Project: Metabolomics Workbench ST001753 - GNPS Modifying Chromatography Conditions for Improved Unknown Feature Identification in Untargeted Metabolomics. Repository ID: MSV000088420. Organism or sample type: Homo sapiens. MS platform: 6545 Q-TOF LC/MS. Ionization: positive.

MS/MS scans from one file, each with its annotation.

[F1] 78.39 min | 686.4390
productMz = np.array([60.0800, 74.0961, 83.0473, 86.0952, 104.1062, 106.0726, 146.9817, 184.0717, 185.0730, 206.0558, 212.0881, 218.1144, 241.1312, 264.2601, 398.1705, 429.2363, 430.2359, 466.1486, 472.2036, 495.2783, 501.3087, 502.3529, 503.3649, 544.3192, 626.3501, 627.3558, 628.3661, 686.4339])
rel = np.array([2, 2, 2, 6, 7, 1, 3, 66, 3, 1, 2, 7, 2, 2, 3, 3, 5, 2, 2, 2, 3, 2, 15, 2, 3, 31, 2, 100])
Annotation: Composition C34H66NNaO9P+; not identified further. Class: Glycerophospholipids.
Peak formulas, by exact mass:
686.4339 C34H66NNaO9P+ (precursor)
430.2359 C21H37NO6P+
398.1705 C17H30NNaO6P+
218.1144 C11H17NNaO2+
146.9817 C2H5NaO4P+
104.1062 C5H14NO+
86.0952 C5H12N+

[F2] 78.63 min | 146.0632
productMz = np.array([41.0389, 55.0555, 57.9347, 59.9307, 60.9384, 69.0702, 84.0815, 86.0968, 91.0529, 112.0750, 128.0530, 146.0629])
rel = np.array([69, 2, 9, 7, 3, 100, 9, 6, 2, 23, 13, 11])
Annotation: Composition C6H12NOS+; not identified further.
Peak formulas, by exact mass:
146.0629 C6H12NOS+ (precursor)
128.0530 C6H10NS+
112.0750 C6H10NO+
86.0968 C5H12N+
84.0815 C5H10N+
69.0702 C5H9+
41.0389 C3H5+

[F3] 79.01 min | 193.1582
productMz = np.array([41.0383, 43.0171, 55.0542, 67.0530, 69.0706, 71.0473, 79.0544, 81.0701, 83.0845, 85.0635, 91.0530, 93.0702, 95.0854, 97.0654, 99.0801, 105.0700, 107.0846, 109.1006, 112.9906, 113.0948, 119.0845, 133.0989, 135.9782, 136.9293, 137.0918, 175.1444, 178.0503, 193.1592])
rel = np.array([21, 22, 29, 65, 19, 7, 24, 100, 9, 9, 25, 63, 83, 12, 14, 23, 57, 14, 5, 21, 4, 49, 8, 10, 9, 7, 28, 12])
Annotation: Composition C13H21O+; not identified further.
Peak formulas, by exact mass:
193.1592 C13H21O+ (precursor)
119.0845 C9H11+
113.0948 C7H13O+
109.1006 C8H13+
107.0846 C8H11+
105.0700 C8H9+
99.0801 C6H11O+
97.0654 C6H9O+
95.0854 C7H11+
93.0702 C7H9+
91.0530 C7H7+
85.0635 C5H9O+
83.0845 C6H11+
81.0701 C6H9+
79.0544 C6H7+
69.0706 C5H9+
67.0530 C5H7+
55.0542 C4H7+
43.0171 C2H3O+
41.0383 C3H5+

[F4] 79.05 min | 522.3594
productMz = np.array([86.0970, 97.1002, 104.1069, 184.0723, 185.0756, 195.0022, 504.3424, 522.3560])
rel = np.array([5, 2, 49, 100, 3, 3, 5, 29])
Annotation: Composition C26H53NO7P+; not identified further. Class: Glycerophospholipids.
Peak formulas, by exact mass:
522.3560 C26H53NO7P+ (precursor)
504.3424 C26H51NO6P+
184.0723 C5H15NO4P+
104.1069 C5H14NO+
86.0970 C5H12N+

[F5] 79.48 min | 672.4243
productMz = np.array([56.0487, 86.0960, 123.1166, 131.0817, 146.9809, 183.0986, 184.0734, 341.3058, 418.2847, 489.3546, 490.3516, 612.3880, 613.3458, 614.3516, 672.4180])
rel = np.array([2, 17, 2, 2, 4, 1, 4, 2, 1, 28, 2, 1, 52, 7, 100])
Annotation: Lipid PC 25:1;O (C33H64NO9P, [M+Na]+); chains and positions are not fixed.
Peak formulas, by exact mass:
672.4180 C33H64NNaO9P+ (precursor)
613.3458 C30H55NaO9P+
146.9809 C2H5NaO4P+
123.1166 C9H15+
86.0960 C5H12N+

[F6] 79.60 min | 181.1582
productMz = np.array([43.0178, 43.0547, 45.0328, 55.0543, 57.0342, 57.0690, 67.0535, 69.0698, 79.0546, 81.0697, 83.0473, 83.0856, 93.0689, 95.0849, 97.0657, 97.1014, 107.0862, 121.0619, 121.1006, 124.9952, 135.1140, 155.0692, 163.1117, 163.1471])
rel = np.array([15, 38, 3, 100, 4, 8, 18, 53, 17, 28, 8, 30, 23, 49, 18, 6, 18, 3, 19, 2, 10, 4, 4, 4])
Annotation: Composition C12H21O+; not identified further.
Peak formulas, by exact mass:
163.1471 C12H19+
121.1006 C9H13+
107.0862 C8H11+
97.1014 C7H13+
97.0657 C6H9O+
95.0849 C7H11+
93.0689 C7H9+
83.0856 C6H11+
81.0697 C6H9+
79.0546 C6H7+
69.0698 C5H9+
67.0535 C5H7+
57.0690 C4H9+
55.0543 C4H7+
43.0547 C3H7+
43.0178 C2H3O+

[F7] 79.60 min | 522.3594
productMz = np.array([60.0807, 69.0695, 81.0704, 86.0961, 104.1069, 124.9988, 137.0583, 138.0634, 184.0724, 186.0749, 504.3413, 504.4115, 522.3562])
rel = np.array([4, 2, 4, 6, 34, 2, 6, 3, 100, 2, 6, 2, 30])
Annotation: Composition C26H53NO7P+; not identified further. Class: Glycerophospholipids.
Peak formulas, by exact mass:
522.3562 C26H53NO7P+ (precursor)
504.3413 C26H51NO6P+
184.0724 C5H15NO4P+
137.0583 C8H9O2+
104.1069 C5H14NO+
86.0961 C5H12N+

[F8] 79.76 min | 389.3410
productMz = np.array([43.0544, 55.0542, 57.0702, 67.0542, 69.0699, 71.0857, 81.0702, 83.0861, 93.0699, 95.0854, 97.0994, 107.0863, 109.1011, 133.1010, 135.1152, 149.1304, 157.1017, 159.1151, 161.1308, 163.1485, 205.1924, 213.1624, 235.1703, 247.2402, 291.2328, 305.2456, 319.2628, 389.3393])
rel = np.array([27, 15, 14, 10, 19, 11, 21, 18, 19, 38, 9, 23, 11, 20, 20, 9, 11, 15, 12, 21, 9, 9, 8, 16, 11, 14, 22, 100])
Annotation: Tentative composition C26H45O2+.
Peak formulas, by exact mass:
389.3393 C26H45O2+ (precursor)
319.2628 C21H35O2+
305.2456 C20H33O2+
291.2328 C19H31O2+
247.2402 C18H31+
235.1703 C15H23O2+
213.1624 C16H21+
163.1485 C12H19+
157.1017 C12H13+
135.1152 C10H15+
133.1010 C10H13+
109.1011 C8H13+
107.0863 C8H11+
95.0854 C7H11+
93.0699 C7H9+
83.0861 C6H11+
81.0702 C6H9+
71.0857 C5H11+
69.0699 C5H9+
67.0542 C5H7+
57.0702 C4H9+
55.0542 C4H7+
43.0544 C3H7+
